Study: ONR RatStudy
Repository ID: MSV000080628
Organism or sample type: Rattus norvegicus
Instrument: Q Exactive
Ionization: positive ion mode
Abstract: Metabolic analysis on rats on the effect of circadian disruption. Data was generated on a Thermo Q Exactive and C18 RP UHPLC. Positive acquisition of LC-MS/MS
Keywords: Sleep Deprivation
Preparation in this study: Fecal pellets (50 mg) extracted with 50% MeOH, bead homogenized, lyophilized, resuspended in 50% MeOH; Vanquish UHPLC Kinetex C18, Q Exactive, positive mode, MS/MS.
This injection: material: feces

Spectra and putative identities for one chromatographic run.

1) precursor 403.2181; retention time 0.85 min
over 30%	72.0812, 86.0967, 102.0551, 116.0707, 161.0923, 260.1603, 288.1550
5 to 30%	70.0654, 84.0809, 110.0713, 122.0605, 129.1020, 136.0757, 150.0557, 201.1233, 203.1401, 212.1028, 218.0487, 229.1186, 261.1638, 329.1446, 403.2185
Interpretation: Likely formula C17H30N4O7 ([M+H]+, ion C17H31N4O7+). Likely class: Carboxylic acids and derivatives.
Annotated peaks: 403.2185: C17H31N4O7+ precursor; 329.1446: C13H21N4O6+ (loss of C4H10O); 288.1550: C12H22N3O5+ (loss of C5H9NO2); 260.1603: C11H22N3O4+ (loss of C6H9NO3); 229.1186: C10H17N2O4+ (loss of C7H14N2O3); 212.1028: C9H14N3O3+ (loss of C8H17NO4); 203.1401: C9H19N2O3+; 201.1233: C9H17N2O3+; 161.0923: C6H13N2O3+; 150.0557: C8H8NO2+; 136.0757: C8H10NO+; 129.1020: C6H13N2O+; 122.0605: C7H8NO+; 116.0707: C5H10NO2+; 110.0713: C5H8N3+; 102.0551: C4H8NO2+; 86.0967: C5H12N+; 84.0809: C5H10N+; 72.0812: C4H10N+; 70.0654: C4H8N+
Ranked candidates for C17H30N4O7 [M+H]+: CC(C)C(NC(=O)C(NC(=O)C(N)CO)C(C)O)C(=O)N1CCCC1C(=O)O (in silico): 0.07; CCC(C)C(NC(=O)C(CO)NC(=O)C(N)CO)C(=O)N1CCCC1C(=O)O: 0.05; CC(C)C(NC(=O)C(CO)NC(=O)C(N)C(C)O)C(=O)N1CCCC1C(=O)O (in silico): 0.03; not listed: 0.85

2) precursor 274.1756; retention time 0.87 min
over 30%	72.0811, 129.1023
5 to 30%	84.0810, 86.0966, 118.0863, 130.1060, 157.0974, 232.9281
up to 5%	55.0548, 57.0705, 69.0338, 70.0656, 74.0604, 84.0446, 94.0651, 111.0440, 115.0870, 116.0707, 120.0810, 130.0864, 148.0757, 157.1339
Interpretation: Likely formula C12H23N3O4 ([M+H]+, ion C12H24N3O4+).
Annotated peaks: 157.1339: C8H17N2O+ (loss of C4H7NO3); 157.0974: C7H13N2O2+ (loss of C5H11NO2); 129.1023: C6H13N2O+ (loss of C6H11NO3); 118.0863: C5H12NO2+ (loss of C7H12N2O2); 116.0707: C5H10NO2+ (loss of C7H14N2O2); 86.0966: C5H12N+ (loss of C7H12N2O4); 84.0810: C5H10N+ (loss of C7H14N2O4); 72.0811: C4H10N+; 70.0656: C4H8N+
Ranked candidates for C12H23N3O4 [M+H]+: Gly-Val-Val, CC(C)C(NC(=O)C(NC(=O)CN)C(C)C)C(=O)O: 0.45; Val-Gly-Val, CC(C)C(N)C(=O)NCC(=O)NC(C(=O)O)C(C)C: 0.05; not listed: 0.50

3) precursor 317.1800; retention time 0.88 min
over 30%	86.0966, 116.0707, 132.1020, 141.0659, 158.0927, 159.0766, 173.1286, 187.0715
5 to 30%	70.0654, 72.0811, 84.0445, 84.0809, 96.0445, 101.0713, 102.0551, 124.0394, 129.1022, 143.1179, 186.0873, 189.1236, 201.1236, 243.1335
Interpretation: Likely formula C13H24N4O5 ([M+H]+, ion C13H25N4O5+).
Annotated peaks: 243.1335: C11H19N2O4+ (loss of C2H6N2O); 201.1236: C9H17N2O3+ (loss of C4H8N2O2); 189.1236: C8H17N2O3+ (loss of C5H8N2O2); 187.0715: C7H11N2O4+ (loss of C6H14N2O); 186.0873: C7H12N3O3+ (loss of C6H13NO2); 173.1286: C8H17N2O2+ (loss of C5H8N2O3); 159.0766: C6H11N2O3+ (loss of C7H14N2O2); 158.0927: C6H12N3O2+ (loss of C7H13NO3); 143.1179: C7H15N2O+ (loss of C6H10N2O4); 141.0659: C6H9N2O2+ (loss of C7H16N2O3); 132.1020: C6H14NO2+ (loss of C7H11N3O3); 129.1022: C6H13N2O+ (loss of C7H12N2O4); 124.0394: C6H6NO2+ (loss of C7H19N3O3); 116.0707: C5H10NO2+; 102.0551: C4H8NO2+; 101.0713: C4H9N2O+; 96.0445: C5H6NO+; 86.0966: C5H12N+; 84.0809: C5H10N+; 84.0445: C4H6NO+; 72.0811: C4H10N+; 70.0654: C4H8N+
Ranked candidates for C13H24N4O5 [M+H]+: Gln-Gly-Leu, CC(C)CC(NC(=O)CNC(=O)C(N)CCC(N)=O)C(=O)O: 0.05; Gln-Gly-Ile, CCC(C)C(NC(=O)CNC(=O)C(N)CCC(N)=O)C(=O)O: 0.05; not listed: 0.90

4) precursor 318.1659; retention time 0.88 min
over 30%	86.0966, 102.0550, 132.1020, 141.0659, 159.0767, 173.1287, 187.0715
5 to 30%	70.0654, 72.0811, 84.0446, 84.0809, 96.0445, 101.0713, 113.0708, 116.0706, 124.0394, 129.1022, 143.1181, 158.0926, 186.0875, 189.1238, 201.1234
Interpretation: Likely formula C13H23N3O6 ([M+H]+, ion C13H24N3O6+).
Annotated peaks: 201.1234: C9H17N2O3+ (loss of C4H7NO3); 189.1238: C8H17N2O3+ (loss of C5H7NO3); 187.0715: C7H11N2O4+ (loss of C6H13NO2); 186.0875: C7H12N3O3+ (loss of C6H12O3); 173.1287: C8H17N2O2+ (loss of C5H7NO4); 159.0767: C6H11N2O3+ (loss of C7H13NO3); 158.0926: C6H12N3O2+ (loss of C7H12O4); 143.1181: C7H15N2O+ (loss of C6H9NO5); 141.0659: C6H9N2O2+ (loss of C7H15NO4); 132.1020: C6H14NO2+ (loss of C7H10N2O4); 129.1022: C6H13N2O+ (loss of C7H11NO5); 124.0394: C6H6NO2+ (loss of C7H18N2O4); 116.0706: C5H10NO2+; 113.0708: C5H9N2O+; 102.0550: C4H8NO2+; 101.0713: C4H9N2O+; 96.0445: C5H6NO+; 86.0966: C5H12N+; 84.0809: C5H10N+; 84.0446: C4H6NO+; 72.0811: C4H10N+; 70.0654: C4H8N+

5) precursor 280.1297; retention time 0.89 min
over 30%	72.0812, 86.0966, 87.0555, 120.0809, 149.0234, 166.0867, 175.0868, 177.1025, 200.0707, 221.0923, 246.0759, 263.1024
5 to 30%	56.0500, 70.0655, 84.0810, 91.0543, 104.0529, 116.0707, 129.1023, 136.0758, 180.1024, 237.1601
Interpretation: Tentative: asparaginyl-phenylalanine (C13H17N3O4, [M+H]+), NC(=O)CC(N)C(=O)NC(Cc1ccccc1)C(=O)O, or a close isomer.
Annotated peaks: 263.1024: C13H15N2O4+ (loss of NH3); 221.0923: C11H13N2O3+ (loss of C2H5NO); 200.0707: C12H10NO2+ (loss of CH8N2O2); 177.1025: C10H13N2O+ (loss of C3H5NO3); 175.0868: C10H11N2O+ (loss of C3H7NO3); 166.0867: C9H12NO2+ (loss of C4H6N2O2); 149.0234: C8H5O3+ (loss of C5H13N3O); 120.0809: C8H10N+ (loss of C5H8N2O4); 91.0543: C7H7+ (loss of C6H11N3O4); 87.0555: C3H7N2O+ (loss of C10H11NO3); 86.0966: C5H12N+ (loss of C8H6N2O4); 84.0810: C5H10N+ (loss of C8H8N2O4); 72.0812: C4H10N+; 70.0655: C4H8N+

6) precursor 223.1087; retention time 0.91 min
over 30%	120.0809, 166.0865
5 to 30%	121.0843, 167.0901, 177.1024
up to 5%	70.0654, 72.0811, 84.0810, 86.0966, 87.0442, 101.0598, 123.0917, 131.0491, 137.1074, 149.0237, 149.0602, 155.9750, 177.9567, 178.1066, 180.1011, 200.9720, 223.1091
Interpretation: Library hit: Glycyl-L-phenylalanine; C11H14N2O3; [M+H]+; NCC(=O)NC(Cc1ccccc1)C(=O)O. Belongs to Carboxylic acids and derivatives.
Annotated peaks: 223.1091: C11H15N2O3+ precursor; 177.1024: C10H13N2O+ (loss of CH2O2); 166.0865: C9H12NO2+ (*NC(Cc1ccccc1)C(=O)O); 149.0602: C9H9O2+ (*C(Cc1ccccc1)C(=O)O); 131.0491: C9H7O+ (loss of C2H8N2O2); 120.0809: C8H10N+ phenylalanine immonium

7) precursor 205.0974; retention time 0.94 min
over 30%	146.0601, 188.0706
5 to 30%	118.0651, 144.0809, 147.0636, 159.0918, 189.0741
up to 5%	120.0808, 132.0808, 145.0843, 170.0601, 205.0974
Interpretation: [M+H]+ of Tryptophan (C11H12N2O2); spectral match. C(=O)(O)C(N)Cc1c[nH]c2ccccc12 The isomer O=C(O)CNCc1c[nH]c2ccccc12 fits about as well. Compound class: Organoheterocyclic compounds > Indoles and derivatives.
Annotated peaks: 205.0974: C11H13N2O2+ precursor; 188.0706: C11H10NO2+ (loss of NH3); 170.0601: C11H8NO+ (loss of H2O + NH3); 159.0918: C10H11N2+ (loss of CH2O2); 146.0601: C9H8NO+ (loss of C2H5NO); 144.0809: C10H10N+ (loss of CH3NO2); 132.0808: C9H10N+ (loss of C2H3NO2); 118.0651: C8H8N+ (loss of C3H5NO2)

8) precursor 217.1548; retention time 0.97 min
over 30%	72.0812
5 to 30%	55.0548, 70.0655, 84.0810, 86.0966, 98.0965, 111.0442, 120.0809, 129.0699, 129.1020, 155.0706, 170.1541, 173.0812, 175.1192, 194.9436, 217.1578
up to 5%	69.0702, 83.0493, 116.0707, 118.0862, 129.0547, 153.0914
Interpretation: Likely formula C10H20N2O3 ([M+H]+, ion C10H21N2O3+). Likely class: Carboxylic acids and derivatives.
Annotated peaks: 129.1020: C6H13N2O+ (loss of C4H8O2); 120.0809: C8H10N+ (loss of C2H11NO3); 118.0862: C5H12NO2+ (loss of C5H9NO); 116.0707: C5H10NO2+ (loss of C5H11NO); 111.0442: C6H7O2+ (loss of C4H14N2O); 98.0965: C6H12N+ (loss of C4H9NO3); 86.0966: C5H12N+ (loss of C5H9NO3); 84.0810: C5H10N+ (loss of C5H11NO3); 83.0493: C5H7O+ (loss of C5H14N2O2); 72.0812: C4H10N+ (loss of C6H11NO3); 70.0655: C4H8N+ (loss of C6H13NO3); 69.0702: C5H9+ (loss of C5H12N2O3); 55.0548: C4H7+ (loss of C6H14N2O3)

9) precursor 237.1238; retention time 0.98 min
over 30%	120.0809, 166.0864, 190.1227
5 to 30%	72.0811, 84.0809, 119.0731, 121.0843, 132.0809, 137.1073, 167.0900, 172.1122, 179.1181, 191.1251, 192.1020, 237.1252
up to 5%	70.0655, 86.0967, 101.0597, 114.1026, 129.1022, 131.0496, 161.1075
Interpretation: Likely formula C12H16N2O3 ([M+H]+, ion C12H17N2O3+). Likely class: Carboxylic acids and derivatives.
Annotated peaks: 237.1252: C12H17N2O3+ precursor; 192.1020: C11H14NO2+ (loss of CH3NO); 179.1181: C10H15N2O+ (loss of C2H2O2); 166.0864: C9H12NO2+ (loss of C3H5NO); 161.1075: C10H13N2+ (loss of C2H4O3); 137.1073: C8H13N2+ (loss of C4H4O3); 132.0809: C9H10N+ (loss of C3H7NO3); 120.0809: C8H10N+ (loss of C4H7NO3); 119.0731: C8H9N+•; 101.0597: C5H9O2+ (loss of C7H8N2O); 86.0967: C5H12N+ (loss of C7H5NO3); 84.0809: C5H10N+ (loss of C7H7NO3); 72.0811: C4H10N+ (loss of C8H7NO3); 70.0655: C4H8N+ (loss of C8H9NO3)

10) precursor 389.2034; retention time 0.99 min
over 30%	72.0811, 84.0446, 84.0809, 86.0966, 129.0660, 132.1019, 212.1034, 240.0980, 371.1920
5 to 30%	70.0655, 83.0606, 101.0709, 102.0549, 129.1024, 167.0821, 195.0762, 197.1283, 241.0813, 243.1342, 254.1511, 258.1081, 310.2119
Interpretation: Likely formula C16H28N4O7 ([M+H]+, ion C16H29N4O7+). Likely class: Carboxylic acids and derivatives.
Annotated peaks: 371.1920: C16H27N4O6+ (loss of H2O); 258.1081: C10H16N3O5+ (loss of C6H13NO2); 254.1511: C12H20N3O3+ (loss of C4H9NO4); 243.1342: C11H19N2O4+ (loss of C5H10N2O3); 241.0813: C10H13N2O5+ (loss of C6H16N2O2); 240.0980: C10H14N3O4+ (loss of C6H15NO3); 212.1034: C9H14N3O3+ (loss of C7H15NO4); 197.1283: C10H17N2O2+ (loss of C6H12N2O5); 195.0762: C9H11N2O3+ (loss of C7H18N2O4); 167.0821: C8H11N2O2+; 132.1019: C6H14NO2+; 129.1024: C6H13N2O+; 129.0660: C5H9N2O2+; 102.0549: C4H8NO2+; 101.0709: C4H9N2O+; 86.0966: C5H12N+; 84.0809: C5H10N+; 84.0446: C4H6NO+; 83.0606: C4H7N2+; 72.0811: C4H10N+; 70.0655: C4H8N+
Ranked candidates for C16H28N4O7 [M+H]+: Gln-Glu-Leu, CC(C)CC(NC(=O)C(CCC(=O)O)NC(=O)C(N)CCC(N)=O)C(=O)O: 0.34; Gln-Glu-Ile, CCC(C)C(NC(=O)C(CCC(=O)O)NC(=O)C(N)CCC(N)=O)C(=O)O: 0.09; Glu-Gln-Leu, CC(C)CC(NC(=O)C(CCC(N)=O)NC(=O)C(N)CCC(=O)O)C(=O)O: 0.08; not listed: 0.49

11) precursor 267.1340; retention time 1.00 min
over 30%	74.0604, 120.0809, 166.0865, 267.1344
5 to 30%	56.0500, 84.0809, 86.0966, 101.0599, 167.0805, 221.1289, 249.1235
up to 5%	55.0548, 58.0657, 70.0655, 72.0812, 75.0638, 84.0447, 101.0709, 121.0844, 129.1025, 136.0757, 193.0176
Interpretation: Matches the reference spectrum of H-Thr-Phe-OH. Formula C13H18N2O4, ion [M+H]+, structure CC(O)C(N)C(=O)NC(Cc1ccccc1)C(=O)O. Regioisomers cannot be ruled out by MS2. Belongs to Organic acids and derivatives / Carboxylic acids and derivatives.
Annotated peaks: 267.1344: C13H19N2O4+ precursor; 249.1235: C13H17N2O3+ (loss of H2O); 221.1289: C12H17N2O2+ (loss of CH2O2); 166.0865: C9H12NO2+ (*NC(Cc1ccccc1)C(=O)O); 136.0757: C8H10NO+ (loss of C5H9NO3); 120.0809: C8H10N+ phenylalanine immonium; 101.0709: C4H9N2O+ (loss of C9H10O3); 86.0966: C5H12N+ (loss of C8H7NO4); 84.0809: C5H10N+ (loss of C8H9NO4); 84.0447: C4H6NO+ (loss of C9H13NO3); 74.0604: C3H8NO+ (loss of C10H11NO3); 72.0812: C4H10N+ (loss of C9H9NO4); 70.0655: C4H8N+ (loss of C9H11NO4); 58.0657: C3H8N+; 56.0500: C3H6N+

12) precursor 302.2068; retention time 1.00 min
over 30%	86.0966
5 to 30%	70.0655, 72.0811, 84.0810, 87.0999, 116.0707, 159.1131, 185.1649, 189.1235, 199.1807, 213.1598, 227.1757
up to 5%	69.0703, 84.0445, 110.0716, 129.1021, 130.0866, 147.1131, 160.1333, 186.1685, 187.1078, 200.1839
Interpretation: Likely formula C14H27N3O4 ([M+H]+, ion C14H28N3O4+).
Annotated peaks: 227.1757: C12H23N2O2+ (loss of C2H5NO2); 213.1598: C11H21N2O2+ (loss of C3H7NO2); 199.1807: C11H23N2O+ (loss of C3H5NO3); 189.1235: C8H17N2O3+ (loss of C6H11NO); 185.1649: C10H21N2O+ (loss of C4H7NO3); 159.1131: C7H15N2O2+ (loss of C7H13NO2); 129.1021: C6H13N2O+ (loss of C8H15NO3); 116.0707: C5H10NO2+ (loss of C9H18N2O2); 86.0966: C5H12N+; 84.0810: C5H10N+; 72.0811: C4H10N+; 70.0655: C4H8N+
